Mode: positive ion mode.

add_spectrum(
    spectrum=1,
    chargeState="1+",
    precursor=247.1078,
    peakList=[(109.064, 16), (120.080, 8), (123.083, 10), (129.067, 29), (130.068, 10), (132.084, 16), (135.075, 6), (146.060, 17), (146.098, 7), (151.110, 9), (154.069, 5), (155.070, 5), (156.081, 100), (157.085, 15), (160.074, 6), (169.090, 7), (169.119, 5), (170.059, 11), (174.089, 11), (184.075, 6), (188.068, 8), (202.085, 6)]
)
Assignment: Ion C13H15N2O3+, likely [M+H]+ of C13H14N2O3; structure open. Observed at 88 s.
Chance of each structure for C13H14N2O3 [M+H]+: O=C(O)C1Cc2c([nH]c3ccccc23)C(CO)N1, p=0.38; 3-(2-acetyl-1H-indol-3-yl)-2-aminopropanoic acid, CC(=O)c1[nH]c2ccccc2c1CC(N)C(=O)O, p=0.04; 3-(3-acetylindol-3-yl)-2-aminopropanoic acid, CC(=O)C1(CC(N)C(=O)O)C=Nc2ccccc21, p=0.03; not listed, p=0.55
Peak formulas, by exact mass: m/z 109.064 C7H9O+; m/z 120.080 C8H10N+; m/z 129.067 C5H9N2O2+; m/z 146.060 C9H8NO+; m/z 146.098 C10H12N+; m/z 151.110 C10H15O+ (C3N2O2 lost); m/z 155.070 C8H11O3+ (C5H4N2 lost); m/z 156.081 C11H10N+ (C2H5NO3 lost); m/z 160.074 C10H10NO+ (C3H5NO2 lost); m/z 170.059 C11H8NO+ (C2H7NO2 lost); m/z 184.075 C12H10NO+ (CH5NO2 lost); m/z 202.085 C12H12NO2+ (CH3NO lost)

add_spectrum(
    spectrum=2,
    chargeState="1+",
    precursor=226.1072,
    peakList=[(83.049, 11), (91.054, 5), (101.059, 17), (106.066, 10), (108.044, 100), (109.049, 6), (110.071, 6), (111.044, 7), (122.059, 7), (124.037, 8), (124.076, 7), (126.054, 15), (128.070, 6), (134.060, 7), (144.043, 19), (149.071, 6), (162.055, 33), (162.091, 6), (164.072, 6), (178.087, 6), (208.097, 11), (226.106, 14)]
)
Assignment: Ion C11H16NO4+, likely [M+H]+ of C11H15NO4; structure open. Observed at 28 s.
Peak formulas, by exact mass: m/z 83.049 C5H7O+; m/z 91.054 C7H7+; m/z 101.059 C5H9O2+; m/z 106.066 C7H8N+; m/z 108.044 C6H6NO+; m/z 111.044 C6H7O2+; m/z 122.059 C7H8NO+; m/z 124.076 C7H10NO+; m/z 126.054 C6H8NO2+; m/z 128.070 C6H10NO2+ (C5H6O2 lost); m/z 134.060 C8H8NO+ (C3H8O3 lost); m/z 144.043 C9H6NO+ (C2H10O3 lost); m/z 162.055 C9H8NO2+ (C2H8O2 lost); m/z 162.091 C10H12NO+ (CH2O2 + H2O lost); m/z 164.072 C9H10NO2+ (C2H6O2 lost); m/z 178.087 C10H12NO2+ (CH4O2 lost); m/z 208.097 C11H14NO3+ (H2O lost); m/z 226.106 C11H16NO4+ precursor

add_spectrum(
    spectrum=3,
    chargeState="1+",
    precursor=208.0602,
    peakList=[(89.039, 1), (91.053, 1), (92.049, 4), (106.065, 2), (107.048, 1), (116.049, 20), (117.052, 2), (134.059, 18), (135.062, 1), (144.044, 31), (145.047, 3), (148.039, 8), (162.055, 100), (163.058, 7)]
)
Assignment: Ion C10H10NO4+, likely [M+H]+ of C10H9NO4; structure open. Likely class: Indoles and derivatives. Observed at 98 s.
Chance of each structure for C10H9NO4 [M+H]+: 2-(7-hydroxy-2-oxo-1,3-dihydroindol-3-yl)acetic acid, O=C(O)CC1C(=O)Nc2c(O)cccc21, p=0.14; 2-(6-hydroxy-2-oxo-1,3-dihydroindol-3-yl)acetic acid, O=C(O)CC1C(=O)Nc2cc(O)ccc21, p=0.05; 2-(5-hydroxy-2-oxo-1,3-dihydroindol-3-yl)acetic acid, O=C(O)CC1C(=O)Nc2ccc(O)cc21 (in silico), p=0.03; not listed, p=0.78
Peak formulas, by exact mass: m/z 116.049 C8H6N+ (C2H4O4 lost); m/z 134.059 C8H8NO+ (C2H2O3 lost); m/z 144.044 C9H6NO+ (CH2O2 + H2O lost); m/z 148.039 C8H6NO2+ (C2H4O2 lost); m/z 162.055 C9H8NO2+ (CH2O2 lost)

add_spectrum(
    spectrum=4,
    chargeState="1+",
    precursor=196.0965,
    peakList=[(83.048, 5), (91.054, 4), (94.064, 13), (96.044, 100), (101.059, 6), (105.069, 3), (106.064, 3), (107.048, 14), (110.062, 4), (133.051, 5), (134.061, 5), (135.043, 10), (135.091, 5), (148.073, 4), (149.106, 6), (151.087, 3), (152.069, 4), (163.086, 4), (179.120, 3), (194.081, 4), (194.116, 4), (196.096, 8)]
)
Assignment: The ion is C10H14NO3+. Observed at 29 s.
Peak formulas, by exact mass: m/z 83.048 C5H7O+; m/z 94.064 C6H8N+; m/z 96.044 C5H6NO+; m/z 101.059 C5H9O2+ (C5H5NO lost); m/z 107.048 C7H7O+ (C3H7NO2 lost); m/z 134.061 C8H8NO+ (C2H6O2 lost); m/z 135.043 C8H7O2+ (C2H7NO lost); m/z 196.096 C10H14NO3+ precursor

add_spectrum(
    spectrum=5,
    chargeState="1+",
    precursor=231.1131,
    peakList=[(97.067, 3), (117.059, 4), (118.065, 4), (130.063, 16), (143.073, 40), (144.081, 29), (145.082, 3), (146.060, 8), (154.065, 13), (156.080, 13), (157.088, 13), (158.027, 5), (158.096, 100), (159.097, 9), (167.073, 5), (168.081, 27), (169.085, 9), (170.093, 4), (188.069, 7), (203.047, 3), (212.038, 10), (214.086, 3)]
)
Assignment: Putatively Tetrahydroharman-3-carboxylic acid (C13H14N2O2, [M+H]+): CC1NC(C(=O)O)Cc2c1[nH]c1ccccc21. (Harmala alkaloids). Observed at 114 s.
Peak formulas, by exact mass: m/z 118.065 C8H8N+; m/z 144.081 C10H10N+ (C3H5NO2 lost); m/z 146.060 C9H8NO+ (C4H7NO lost); m/z 154.065 C11H8N+ (C2H7NO2 lost); m/z 156.080 C11H10N+ (C2H5NO2 lost); m/z 158.096 C11H12N+ (C2H3NO2 lost); m/z 168.081 C12H10N+ (CH5NO2 lost); m/z 188.069 C11H10NO2+ (C2H5N lost); m/z 214.086 C13H12NO2+ (NH3 lost)

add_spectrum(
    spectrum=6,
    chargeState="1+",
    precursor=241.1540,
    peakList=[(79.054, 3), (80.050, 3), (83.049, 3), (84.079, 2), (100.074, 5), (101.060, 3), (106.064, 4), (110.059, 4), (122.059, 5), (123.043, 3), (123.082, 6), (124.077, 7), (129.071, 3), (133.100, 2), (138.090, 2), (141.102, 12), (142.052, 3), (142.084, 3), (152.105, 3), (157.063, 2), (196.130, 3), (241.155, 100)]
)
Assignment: Tentative composition C12H21N2O3+. Observed at 37 s.
Peak formulas, by exact mass: m/z 79.054 C6H7+; m/z 80.050 C5H6N+; m/z 83.049 C5H7O+; m/z 84.079 C5H10N+; m/z 100.074 C5H10NO+; m/z 101.060 C5H9O2+; m/z 106.064 C7H8N+; m/z 110.059 C6H8NO+; m/z 122.059 C7H8NO+; m/z 123.043 C7H7O2+; m/z 124.077 C7H10NO+; m/z 129.071 C10H9+; m/z 133.100 C10H13+; m/z 138.090 C8H12NO+; m/z 141.102 C7H13N2O+; m/z 152.105 C9H14NO+ (C3H7NO2 lost); m/z 241.155 C12H21N2O3+ precursor

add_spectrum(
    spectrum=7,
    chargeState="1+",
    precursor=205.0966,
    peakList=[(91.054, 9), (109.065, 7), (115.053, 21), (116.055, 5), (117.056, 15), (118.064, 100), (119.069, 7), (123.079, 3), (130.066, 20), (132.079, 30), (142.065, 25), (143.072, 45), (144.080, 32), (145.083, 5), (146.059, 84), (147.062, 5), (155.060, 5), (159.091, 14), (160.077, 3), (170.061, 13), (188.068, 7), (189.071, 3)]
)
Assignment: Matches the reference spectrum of Tryptophan. Formula C11H12N2O2, ion [M+H]+, structure NC(Cc1c[nH]c2ccccc12)C(=O)O. Isomers are not excluded. Compound class: Organoheterocyclic compounds / Indoles and derivatives. Observed at 60 s.
Peak formulas, by exact mass: m/z 91.054 C7H7+; m/z 115.053 C9H7+ (C2H6N2O2 lost); m/z 118.064 C8H8N+ (C3H5NO2 lost); m/z 130.066 C9H8N+ indolylmethyl (quinolinium); m/z 142.065 C10H8N+ (CH5NO2 lost); m/z 144.080 C10H10N+ (CH3NO2 lost); m/z 146.059 C9H8NO+ (C2H5NO lost); m/z 159.091 C10H11N2+ tryptophan immonium; m/z 170.061 C11H8NO+ (H2O + NH3 lost)

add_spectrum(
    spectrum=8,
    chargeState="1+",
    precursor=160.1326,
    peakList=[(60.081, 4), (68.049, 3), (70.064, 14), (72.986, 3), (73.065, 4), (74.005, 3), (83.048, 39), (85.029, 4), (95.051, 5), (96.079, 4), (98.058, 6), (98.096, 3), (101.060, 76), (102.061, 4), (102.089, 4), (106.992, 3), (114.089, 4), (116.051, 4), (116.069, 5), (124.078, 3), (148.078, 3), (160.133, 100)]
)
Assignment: The ion is C8H18NO2+. Observed at 21 s.
Chance of each structure for C8H18NO2 [M]+: (2-hydroxy-4-oxopentyl)-trimethylazanium, CC(=O)CC(O)C[N+](C)(C)C, p=0.46; not listed, p=0.54
Peak formulas, by exact mass: m/z 60.081 C3H10N+; m/z 68.049 C4H6N+ (C4H12O2 lost); m/z 70.064 C4H8N+ (C4H10O2 lost); m/z 73.065 C4H9O+ (C4H9NO lost); m/z 83.048 C5H7O+ (C3H11NO lost); m/z 85.029 C4H5O2+ (C4H13N lost); m/z 101.060 C5H9O2+ (C3H9N lost); m/z 116.069 C5H10NO2+ (C3H8 lost); m/z 160.133 C8H18NO2+ precursor

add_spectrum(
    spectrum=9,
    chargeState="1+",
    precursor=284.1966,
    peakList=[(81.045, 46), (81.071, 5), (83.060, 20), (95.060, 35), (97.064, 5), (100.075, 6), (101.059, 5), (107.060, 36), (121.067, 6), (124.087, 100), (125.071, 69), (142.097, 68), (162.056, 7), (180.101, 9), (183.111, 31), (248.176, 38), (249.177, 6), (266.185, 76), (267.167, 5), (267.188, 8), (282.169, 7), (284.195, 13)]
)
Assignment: Ion C14H26N3O3+, likely [M+H]+ of C14H25N3O3; structure open. Observed at 52 s.
Chance of each structure for C14H25N3O3 [M+H]+: CCCCCC(O)CC(=O)NC(CO)Cc1cnc[nH]1 (in silico), p=0.07; CCC(O)CCCCC(=O)NC(CO)Cc1cnc[nH]1 (in silico), p=0.03; O=C(CCCCCCCO)NC(CO)Cc1cnc[nH]1 (in silico), p=0.03; not listed, p=0.87
Peak formulas, by exact mass: m/z 81.045 C4H5N2+; m/z 81.071 C6H9+; m/z 83.060 C4H7N2+; m/z 95.060 C5H7N2+; m/z 100.075 C5H10NO+; m/z 101.059 C5H9O2+; m/z 107.060 C6H7N2+; m/z 124.087 C6H10N3+; m/z 125.071 C6H9N2O+; m/z 142.097 C6H12N3O+; m/z 180.101 C10H14NO2+; m/z 248.176 C14H22N3O+ (2 H2O lost); m/z 266.185 C14H24N3O2+ (H2O lost); m/z 284.195 C14H26N3O3+ precursor

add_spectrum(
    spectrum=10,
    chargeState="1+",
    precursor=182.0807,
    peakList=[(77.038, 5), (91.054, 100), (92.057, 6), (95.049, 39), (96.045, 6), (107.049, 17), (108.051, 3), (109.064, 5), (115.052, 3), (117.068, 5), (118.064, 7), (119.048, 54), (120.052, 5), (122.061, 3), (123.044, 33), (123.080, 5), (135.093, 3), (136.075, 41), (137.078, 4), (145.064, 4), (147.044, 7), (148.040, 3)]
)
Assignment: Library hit: Tyrosine; C9H11NO3; [M+H]+; Oc1ccc(CC(N)C(=O)O)cc1. Belongs to Carboxylic acids and derivatives. Observed at 25 s.
Peak formulas, by exact mass: m/z 77.038 C6H5+ phenyl; m/z 91.054 C7H7+ benzyl/tropylium; m/z 95.049 C6H7O+ (C3H5NO2 lost); m/z 107.049 C7H7O+ hydroxybenzyl; m/z 109.064 C7H9O+ (C2H3NO2 lost); m/z 118.064 C8H8N+ (CH2O2 + H2O lost); m/z 119.048 C8H7O+ (CH5NO2 lost); m/z 123.044 C7H7O2+ (C2H5NO lost); m/z 136.075 C8H10NO+ tyrosine immonium; m/z 147.044 C9H7O2+ (H2O + NH3 lost)

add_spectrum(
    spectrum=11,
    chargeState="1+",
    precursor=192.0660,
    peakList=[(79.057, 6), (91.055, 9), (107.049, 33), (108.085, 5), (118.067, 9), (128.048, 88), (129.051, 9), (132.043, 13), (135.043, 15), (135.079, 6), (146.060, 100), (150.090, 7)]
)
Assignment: Formula C10H9NO3, ion [M+H]+. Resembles (2-oxo-2,3-dihydro-1H-indol-3-yl)acetic acid (O=C(O)CC1C(O)=Nc2ccccc21) but not peak for peak; possibly an isomer. The isomer 2-oxo-1,2,3,4-tetrahydroquinoline-4-carboxylic acid (O=C1CC(C(=O)O)c2ccccc2N1) fits about as well. Class: Indoles and derivatives. Observed at 162 s.
Peak formulas, by exact mass: m/z 91.055 C7H7+; m/z 128.048 C9H6N+ (CH2O2 + H2O lost); m/z 132.043 C8H6NO+ (C2H4O2 lost); m/z 146.060 C9H8NO+ (CH2O2 lost)

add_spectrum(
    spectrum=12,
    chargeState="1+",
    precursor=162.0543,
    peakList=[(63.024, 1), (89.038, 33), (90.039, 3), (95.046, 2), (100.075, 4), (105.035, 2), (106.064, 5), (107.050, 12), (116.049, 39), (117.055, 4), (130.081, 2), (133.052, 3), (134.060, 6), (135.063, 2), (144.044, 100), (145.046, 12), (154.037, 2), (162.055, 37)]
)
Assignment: The ion is C9H8NO2+. Observed at 44 s.
Peak formulas, by exact mass: m/z 89.038 C7H5+ (C2H3NO2 lost); m/z 106.064 C7H8N+ (C2O2 lost); m/z 107.050 C7H7O+ (C2HNO lost); m/z 116.049 C8H6N+ (CH2O2 lost); m/z 134.060 C8H8NO+ (CO lost); m/z 144.044 C9H6NO+ (H2O lost); m/z 162.055 C9H8NO2+ precursor

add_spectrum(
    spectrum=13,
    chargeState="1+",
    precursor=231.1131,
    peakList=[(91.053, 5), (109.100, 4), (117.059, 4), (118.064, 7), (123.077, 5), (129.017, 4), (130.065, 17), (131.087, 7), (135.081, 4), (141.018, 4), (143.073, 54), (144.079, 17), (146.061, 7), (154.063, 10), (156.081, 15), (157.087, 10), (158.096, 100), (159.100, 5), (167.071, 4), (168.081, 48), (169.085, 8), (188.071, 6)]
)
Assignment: [M+H]+ of Tetrahydroharman-3-carboxylic acid (C13H14N2O2); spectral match. CC1NC(C(=O)O)Cc2c1[nH]c1ccccc21. Class: Alkaloids and derivatives > Harmala alkaloids. Observed at 155 s.
Peak formulas, by exact mass: m/z 118.064 C8H8N+; m/z 130.065 C9H8N+ indolylmethyl (quinolinium); m/z 146.061 C9H8NO+ (C4H7NO lost); m/z 156.081 C11H10N+ (C2H5NO2 lost); m/z 158.096 C11H12N+ (C2H3NO2 lost); m/z 168.081 C12H10N+ (CH5NO2 lost); m/z 188.071 C11H10NO2+ (C2H5N lost)

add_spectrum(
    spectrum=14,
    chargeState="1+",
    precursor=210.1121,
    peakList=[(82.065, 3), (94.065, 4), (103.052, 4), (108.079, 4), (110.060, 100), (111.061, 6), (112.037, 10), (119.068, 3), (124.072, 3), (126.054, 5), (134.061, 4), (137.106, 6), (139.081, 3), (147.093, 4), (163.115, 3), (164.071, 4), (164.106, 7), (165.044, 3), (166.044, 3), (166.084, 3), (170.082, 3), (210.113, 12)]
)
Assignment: The ion is C11H16NO3+. Observed at 34 s.
Peak formulas, by exact mass: m/z 94.065 C6H8N+; m/z 110.060 C6H8NO+; m/z 126.054 C6H8NO2+ (C5H8O lost); m/z 134.061 C8H8NO+ (C3H8O2 lost); m/z 164.106 C10H14NO+ (CH2O2 lost); m/z 210.113 C11H16NO3+ precursor

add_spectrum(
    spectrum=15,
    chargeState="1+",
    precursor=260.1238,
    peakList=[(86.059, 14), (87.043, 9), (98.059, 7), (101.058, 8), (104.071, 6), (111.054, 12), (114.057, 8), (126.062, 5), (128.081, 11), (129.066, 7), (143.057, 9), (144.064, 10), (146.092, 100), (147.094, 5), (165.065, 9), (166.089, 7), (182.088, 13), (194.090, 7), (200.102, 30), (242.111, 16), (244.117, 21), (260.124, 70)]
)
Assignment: The ion is C10H18N3O5+. Observed at 24 s.
Peak formulas, by exact mass: m/z 86.059 C4H8NO+; m/z 87.043 C4H7O2+; m/z 98.059 C5H8NO+; m/z 104.071 C4H10NO2+; m/z 111.054 C5H7N2O+; m/z 128.081 C5H10N3O+; m/z 129.066 C5H9N2O2+; m/z 144.064 C6H10NO3+; m/z 146.092 C5H12N3O2+; m/z 165.065 C8H9N2O2+ (C2H9NO3 lost); m/z 200.102 C8H14N3O3+ (C2H4O2 lost); m/z 242.111 C10H16N3O4+ (H2O lost); m/z 260.124 C10H18N3O5+ precursor

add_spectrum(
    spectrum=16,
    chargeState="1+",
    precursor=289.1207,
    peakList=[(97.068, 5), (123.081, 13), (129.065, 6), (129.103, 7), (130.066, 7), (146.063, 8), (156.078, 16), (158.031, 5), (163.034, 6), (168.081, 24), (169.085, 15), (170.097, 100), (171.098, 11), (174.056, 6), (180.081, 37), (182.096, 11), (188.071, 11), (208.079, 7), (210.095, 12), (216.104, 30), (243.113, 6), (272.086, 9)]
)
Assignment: Ion C15H17N2O4+, likely [M+H]+ of C15H16N2O4; structure open. Observed at 162 s.
Chance of each structure for C15H16N2O4 [M+H]+: O=C(O)CCC1NC(C(=O)O)Cc2c1[nH]c1ccccc21, p=0.49; O=C(O)CCC1(C(=O)O)NCCc2c1[nH]c1ccccc21, p=0.09; not listed, p=0.42
Peak formulas, by exact mass: m/z 129.065 C5H9N2O2+; m/z 130.066 C9H8N+; m/z 168.081 C12H10N+; m/z 169.085 C9H13O3+; m/z 170.097 C12H12N+; m/z 174.056 C10H8NO2+; m/z 180.081 C13H10N+; m/z 182.096 C13H12N+; m/z 188.071 C11H10NO2+; m/z 216.104 C13H14NO2+ (C2H3NO2 lost); m/z 243.113 C14H15N2O2+ (CH2O2 lost)

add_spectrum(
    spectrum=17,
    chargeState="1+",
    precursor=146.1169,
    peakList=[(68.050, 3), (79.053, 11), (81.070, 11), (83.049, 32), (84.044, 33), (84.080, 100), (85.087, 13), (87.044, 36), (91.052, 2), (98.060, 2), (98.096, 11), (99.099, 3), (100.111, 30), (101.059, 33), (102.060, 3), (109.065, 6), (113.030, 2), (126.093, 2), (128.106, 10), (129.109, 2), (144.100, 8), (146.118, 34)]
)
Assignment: The ion is C7H16NO2+. Observed at 20 s.
Peak formulas, by exact mass: m/z 79.053 C6H7+ (CH9NO2 lost); m/z 81.070 C6H9+ (CH7NO2 lost); m/z 83.049 C5H7O+ (C2H9NO lost); m/z 84.044 C4H6NO+ (C3H10O lost); m/z 84.080 C5H10N+ (C2H6O2 lost); m/z 87.044 C4H7O2+ (C3H9N lost); m/z 98.096 C6H12N+ (CH4O2 lost); m/z 100.111 C6H14N+ (CH2O2 lost); m/z 101.059 C5H9O2+ (C2H7N lost); m/z 128.106 C7H14NO+ (H2O lost); m/z 146.118 C7H16NO2+ precursor

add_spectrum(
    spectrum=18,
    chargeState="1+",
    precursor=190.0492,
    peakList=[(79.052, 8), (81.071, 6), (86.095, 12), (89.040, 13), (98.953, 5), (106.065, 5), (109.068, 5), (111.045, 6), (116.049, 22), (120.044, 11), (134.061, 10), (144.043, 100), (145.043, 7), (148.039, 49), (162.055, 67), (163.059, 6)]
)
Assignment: The ion is C10H8NO3+. Observed at 44 s.
Peak formulas, by exact mass: m/z 89.040 C7H5+; m/z 106.065 C7H8N+ (C3O3 lost); m/z 116.049 C8H6N+ (C2H2O3 lost); m/z 120.044 C7H6NO+ (C3H2O2 lost); m/z 134.061 C8H8NO+ (C2O2 lost); m/z 144.043 C9H6NO+ (CH2O2 lost); m/z 148.039 C8H6NO2+ (C2H2O lost); m/z 162.055 C9H8NO2+ (CO lost)

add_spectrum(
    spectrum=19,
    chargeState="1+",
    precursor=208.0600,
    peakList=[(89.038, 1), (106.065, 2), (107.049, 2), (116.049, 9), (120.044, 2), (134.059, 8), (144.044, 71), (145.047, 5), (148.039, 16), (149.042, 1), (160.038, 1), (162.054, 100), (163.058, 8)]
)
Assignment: Ion C10H10NO4+, likely [M+H]+ of C10H9NO4; structure open. Likely class: Indoles and derivatives. Observed at 45 s.
Chance of each structure for C10H9NO4 [M+H]+: 2-(7-hydroxy-2-oxo-1,3-dihydroindol-3-yl)acetic acid, O=C(O)CC1C(=O)Nc2c(O)cccc21, p=0.14; 2-(6-hydroxy-2-oxo-1,3-dihydroindol-3-yl)acetic acid, O=C(O)CC1C(=O)Nc2cc(O)ccc21, p=0.05; 2-(5-hydroxy-2-oxo-1,3-dihydroindol-3-yl)acetic acid, O=C(O)CC1C(=O)Nc2ccc(O)cc21 (in silico), p=0.03; not listed, p=0.78
Peak formulas, by exact mass: m/z 116.049 C8H6N+ (C2H4O4 lost); m/z 134.059 C8H8NO+ (C2H2O3 lost); m/z 144.044 C9H6NO+ (CH2O2 + H2O lost); m/z 148.039 C8H6NO2+ (C2H4O2 lost); m/z 162.054 C9H8NO2+ (CH2O2 lost)

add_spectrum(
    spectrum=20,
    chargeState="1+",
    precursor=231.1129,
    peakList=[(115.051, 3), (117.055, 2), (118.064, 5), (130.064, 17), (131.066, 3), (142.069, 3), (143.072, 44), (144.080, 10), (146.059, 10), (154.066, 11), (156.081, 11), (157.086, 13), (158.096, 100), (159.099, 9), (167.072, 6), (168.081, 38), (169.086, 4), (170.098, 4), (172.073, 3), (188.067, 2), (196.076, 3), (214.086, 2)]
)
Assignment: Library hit: Tetrahydroharman-3-carboxylic acid; C13H14N2O2; [M+H]+; CC1NC(C(=O)O)Cc2c1[nH]c1ccccc21. A positional isomer or stereoisomer could give the same spectrum. Compound class: Alkaloids and derivatives / Harmala alkaloids. Observed at 160 s.
Peak formulas, by exact mass: m/z 118.064 C8H8N+; m/z 130.064 C9H8N+ indolylmethyl (quinolinium); m/z 144.080 C10H10N+ (C3H5NO2 lost); m/z 146.059 C9H8NO+ (C4H7NO lost); m/z 154.066 C11H8N+ (C2H7NO2 lost); m/z 156.081 C11H10N+ (C2H5NO2 lost); m/z 158.096 C11H12N+ (C2H3NO2 lost); m/z 168.081 C12H10N+ (CH5NO2 lost); m/z 170.098 C12H12N+ (CH3NO2 lost); m/z 196.076 C13H10NO+ (H2O + NH3 lost); m/z 214.086 C13H12NO2+ (NH3 lost)

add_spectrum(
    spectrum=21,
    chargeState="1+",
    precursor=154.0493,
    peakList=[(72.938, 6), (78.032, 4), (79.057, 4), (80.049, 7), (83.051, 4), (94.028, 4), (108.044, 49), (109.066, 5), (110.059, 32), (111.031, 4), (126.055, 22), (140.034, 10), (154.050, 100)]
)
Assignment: Ion C7H8NO3+, likely [M+H]+ of C7H7NO3; structure open. Likely class: Pyridines and derivatives. Observed at 39 s.
Chance of each structure for C7H7NO3 [M+H]+: 1-Methyl-6-oxo-1,6-dihydropyridine-3-carboxylic acid, Cn1cc(C(=O)O)ccc1=O, p=0.18; not listed, p=0.82
Peak formulas, by exact mass: m/z 80.049 C5H6N+ (C2H2O3 lost); m/z 83.051 C5H7O+ (C2HNO2 lost); m/z 94.028 C5H4NO+ (C2H4O2 lost); m/z 108.044 C6H6NO+ (CH2O2 lost); m/z 110.059 C6H8NO+ (CO2 lost); m/z 126.055 C6H8NO2+ (CO lost); m/z 140.034 C6H6NO3+ (CH2 lost); m/z 154.050 C7H8NO3+ precursor

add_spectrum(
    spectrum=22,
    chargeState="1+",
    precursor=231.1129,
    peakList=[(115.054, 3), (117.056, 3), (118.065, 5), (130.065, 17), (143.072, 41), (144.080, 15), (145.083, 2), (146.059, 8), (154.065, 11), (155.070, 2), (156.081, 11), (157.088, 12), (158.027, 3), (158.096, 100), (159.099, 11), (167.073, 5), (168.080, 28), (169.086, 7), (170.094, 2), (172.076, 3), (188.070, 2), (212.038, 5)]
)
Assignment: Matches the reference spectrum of Tetrahydroharman-3-carboxylic acid. Formula C13H14N2O2, ion [M+H]+, structure CC1NC(C(=O)O)Cc2c1[nH]c1ccccc21. (Harmala alkaloids). Observed at 117 s.
Peak formulas, by exact mass: m/z 118.065 C8H8N+; m/z 130.065 C9H8N+ indolylmethyl (quinolinium); m/z 144.080 C10H10N+ (C3H5NO2 lost); m/z 146.059 C9H8NO+ (C4H7NO lost); m/z 154.065 C11H8N+ (C2H7NO2 lost); m/z 156.081 C11H10N+ (C2H5NO2 lost); m/z 158.096 C11H12N+ (C2H3NO2 lost); m/z 168.080 C12H10N+ (CH5NO2 lost); m/z 188.070 C11H10NO2+ (C2H5N lost)

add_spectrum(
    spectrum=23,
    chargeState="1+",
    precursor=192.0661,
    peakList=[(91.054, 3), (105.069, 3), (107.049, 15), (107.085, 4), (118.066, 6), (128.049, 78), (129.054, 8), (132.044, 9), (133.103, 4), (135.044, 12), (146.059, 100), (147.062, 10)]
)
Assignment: [M+H]+ of (2-oxo-2,3-dihydro-1H-indol-3-yl)acetic acid (C10H9NO3); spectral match. O=C(O)CC1C(O)=Nc2ccccc21 Could also be 2-oxo-1,2,3,4-tetrahydroquinoline-4-carboxylic acid (O=C1CC(C(=O)O)c2ccccc2N1). Compound class: Indoles and derivatives. Observed at 164 s.
Peak formulas, by exact mass: m/z 91.054 C7H7+; m/z 118.066 C8H8N+ (C2H2O3 lost); m/z 128.049 C9H6N+ (CH2O2 + H2O lost); m/z 132.044 C8H6NO+ (C2H4O2 lost); m/z 146.059 C9H8NO+ (CH2O2 lost)

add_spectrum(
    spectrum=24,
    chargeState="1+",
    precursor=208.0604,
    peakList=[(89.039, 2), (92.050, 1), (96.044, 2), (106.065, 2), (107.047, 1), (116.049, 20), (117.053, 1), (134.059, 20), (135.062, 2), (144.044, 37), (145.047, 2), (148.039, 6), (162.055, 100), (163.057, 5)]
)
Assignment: Ion C10H10NO4+, likely [M+H]+ of C10H9NO4; structure open. Likely class: Indoles and derivatives. Observed at 94 s.
Chance of each structure for C10H9NO4 [M+H]+: 2-(7-hydroxy-2-oxo-1,3-dihydroindol-3-yl)acetic acid, O=C(O)CC1C(=O)Nc2c(O)cccc21, p=0.14; 2-(6-hydroxy-2-oxo-1,3-dihydroindol-3-yl)acetic acid, O=C(O)CC1C(=O)Nc2cc(O)ccc21, p=0.05; 2-(5-hydroxy-2-oxo-1,3-dihydroindol-3-yl)acetic acid, O=C(O)CC1C(=O)Nc2ccc(O)cc21 (in silico), p=0.03; not listed, p=0.78
Peak formulas, by exact mass: m/z 116.049 C8H6N+ (C2H4O4 lost); m/z 134.059 C8H8NO+ (C2H2O3 lost); m/z 144.044 C9H6NO+ (CH2O2 + H2O lost); m/z 148.039 C8H6NO2+ (C2H4O2 lost); m/z 162.055 C9H8NO2+ (CH2O2 lost)

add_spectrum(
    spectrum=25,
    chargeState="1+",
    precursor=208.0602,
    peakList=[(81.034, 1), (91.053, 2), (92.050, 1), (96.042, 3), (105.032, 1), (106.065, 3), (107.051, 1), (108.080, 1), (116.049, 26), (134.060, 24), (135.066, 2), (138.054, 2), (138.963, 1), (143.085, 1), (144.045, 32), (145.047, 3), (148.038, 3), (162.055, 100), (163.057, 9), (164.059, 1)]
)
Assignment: Ion C10H10NO4+, likely [M+H]+ of C10H9NO4; structure open. Likely class: Indoles and derivatives. Observed at 93 s.
Chance of each structure for C10H9NO4 [M+H]+: 2-(7-hydroxy-2-oxo-1,3-dihydroindol-3-yl)acetic acid, O=C(O)CC1C(=O)Nc2c(O)cccc21, p=0.14; 2-(6-hydroxy-2-oxo-1,3-dihydroindol-3-yl)acetic acid, O=C(O)CC1C(=O)Nc2cc(O)ccc21, p=0.05; 2-(5-hydroxy-2-oxo-1,3-dihydroindol-3-yl)acetic acid, O=C(O)CC1C(=O)Nc2ccc(O)cc21 (in silico), p=0.03; not listed, p=0.78
Peak formulas, by exact mass: m/z 116.049 C8H6N+ (C2H4O4 lost); m/z 134.060 C8H8NO+ (C2H2O3 lost); m/z 144.045 C9H6NO+ (CH2O2 + H2O lost); m/z 162.055 C9H8NO2+ (CH2O2 lost)

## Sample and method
Source: Homo sapiens
Instrument: maXis
Method: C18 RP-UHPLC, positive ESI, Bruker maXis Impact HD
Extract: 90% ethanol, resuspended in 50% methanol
Material: feces (swab extract)
Title: feeding study
